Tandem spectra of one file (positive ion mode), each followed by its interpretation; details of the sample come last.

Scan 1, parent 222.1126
* x=147.0680 | intensity=16 | assignment=C9H9NO+•
* x=148.0758 | intensity=6 | assignment=C9H10NO+ (C3H6O2 lost)
* x=161.0838 | intensity=11 | assignment=C10H11NO+•
* x=176.1071 | intensity=70 | assignment=C11H14NO+ (CH2O2 lost)
* x=178.0859 | intensity=4
* x=204.1021 | intensity=88 | assignment=C12H14NO2+ (H2O lost)
* x=222.1127 | intensity=100 | assignment=C12H16NO3+ (precursor)
The ion is C12H16NO3+. Observed at 2.5 min.

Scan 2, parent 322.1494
* x=83.0497 | intensity=34 | assignment=C5H7O+
* x=84.0451 | intensity=28 | assignment=C4H6NO+
* x=98.0606 | intensity=53 | assignment=C5H8NO+
* x=110.0605 | intensity=33 | assignment=C6H8NO+
* x=124.0760 | intensity=40 | assignment=C7H10NO+ (C6H14O7 lost)
* x=126.0554 | intensity=62 | assignment=C6H8NO2+ (C7H16O6 lost)
* x=135.0443 | intensity=100 | assignment=C8H7O2+ (C5H17NO6 lost)
* x=136.0394 | intensity=38 | assignment=C7H6NO2+ (C6H18O6 lost)
* x=138.0552 | intensity=30 | assignment=C7H8NO2+ (C6H16O6 lost)
* x=152.0708 | intensity=30 | assignment=C8H10NO2+ (C5H14O6 lost)
* x=156.1021 | intensity=44 | assignment=C8H14NO2+ (C5H10O6 lost)
* x=168.0657 | intensity=44 | assignment=C8H10NO3+ (C5H14O5 lost)
* x=194.0807 | intensity=31
* x=195.0654 | intensity=91 | assignment=C10H11O4+ (C3H13NO4 lost)
* x=230.1023 | intensity=27 | assignment=C10H16NO5+ (C3H8O3 lost)
* x=272.1132 | intensity=53 | assignment=C12H18NO6+ (CH6O2 lost)
* x=276.1267 | intensity=33
* x=277.1198 | intensity=31
* x=290.1232 | intensity=48 | assignment=C12H20NO7+ (CH4O lost)
* x=304.1216 | intensity=72
* x=304.1568 | intensity=41
* x=305.1136 | intensity=52
Ion C13H24NO8+, likely [M+H]+ of C13H23NO8; structure open. Likely class: Organooxygen compounds. Observed at 2.6 min.

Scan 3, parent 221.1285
* x=83.0497 | intensity=1 | assignment=C5H7O+ (C7H10N2O lost)
* x=87.0446 | intensity=2 | assignment=C4H7O2+ (C8H10N2 lost)
* x=101.0238 | intensity=2
* x=101.0601 | intensity=2 | assignment=C5H9O2+ (C7H8N2 lost)
* x=111.0445 | intensity=3 | assignment=C6H7O2+ (C6H10N2 lost)
* x=129.0551 | intensity=2
* x=138.0790 | intensity=2
* x=163.0866 | intensity=3 | assignment=C9H11N2O+ (C3H6O lost)
* x=164.0949 | intensity=2
* x=171.0656 | intensity=4
* x=175.0871 | intensity=1 | assignment=C10H11N2O+ (C2H6O lost)
* x=175.1231 | intensity=4 | assignment=C11H15N2+ (CH2O2 lost)
* x=176.1073 | intensity=2 | assignment=C11H14NO+ (CH3NO lost)
* x=177.1024 | intensity=2 | assignment=C10H13N2O+ (C2H4O lost)
* x=179.0819 | intensity=1 | assignment=C9H11N2O2+ (C3H6 lost)
* x=193.0979 | intensity=2 | assignment=C10H13N2O2+ (C2H4 lost)
* x=193.1340 | intensity=1 | assignment=C11H17N2O+ (CO lost)
* x=196.0968 | intensity=2
* x=203.0841 | intensity=3
* x=203.1182 | intensity=23 | assignment=C12H15N2O+ (H2O lost)
* x=204.1021 | intensity=1 | assignment=C12H14NO2+ (NH3 lost)
* x=221.1284 | intensity=100 | assignment=C12H17N2O2+ (precursor)
The ion is C12H17N2O2+. Observed at 2.5 min.

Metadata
Source given for the study: environmental samples
Acquired on: Q Exactive
Study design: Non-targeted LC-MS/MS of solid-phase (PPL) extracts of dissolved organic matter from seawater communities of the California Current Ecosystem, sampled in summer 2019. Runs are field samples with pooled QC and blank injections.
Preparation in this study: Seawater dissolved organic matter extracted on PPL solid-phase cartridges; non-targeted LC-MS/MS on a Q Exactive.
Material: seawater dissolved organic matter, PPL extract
Extract: PPL solid-phase extraction
Setting: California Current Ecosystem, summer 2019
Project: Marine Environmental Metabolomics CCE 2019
